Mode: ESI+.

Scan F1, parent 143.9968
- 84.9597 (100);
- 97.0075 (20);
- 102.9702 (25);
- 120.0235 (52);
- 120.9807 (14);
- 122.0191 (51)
No confident match or formula. tR 1.8 min.

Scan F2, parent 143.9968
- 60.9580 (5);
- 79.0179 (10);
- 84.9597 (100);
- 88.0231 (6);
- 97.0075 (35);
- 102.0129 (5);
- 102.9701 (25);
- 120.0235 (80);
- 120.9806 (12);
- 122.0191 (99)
Unassigned. tR 2.8 min.

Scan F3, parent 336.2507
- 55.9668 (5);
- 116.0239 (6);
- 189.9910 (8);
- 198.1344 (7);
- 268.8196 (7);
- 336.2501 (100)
Unknown. tR 4.2 min.

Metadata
Species: Homo sapiens
Instrument: Q Exactive
Preparation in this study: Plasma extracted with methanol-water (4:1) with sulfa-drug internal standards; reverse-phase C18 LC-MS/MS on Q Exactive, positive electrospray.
Run details: method: C18 positive mode Q Exactive; material: blood plasma; sampling clock time: 8:05; clinical group: healthy baseline; time: Visit1; extract: methanol-water (4:1)
Title: ONR Primary - Human-Plasma
Tags: GNPS, metabolomics, sleep, humans
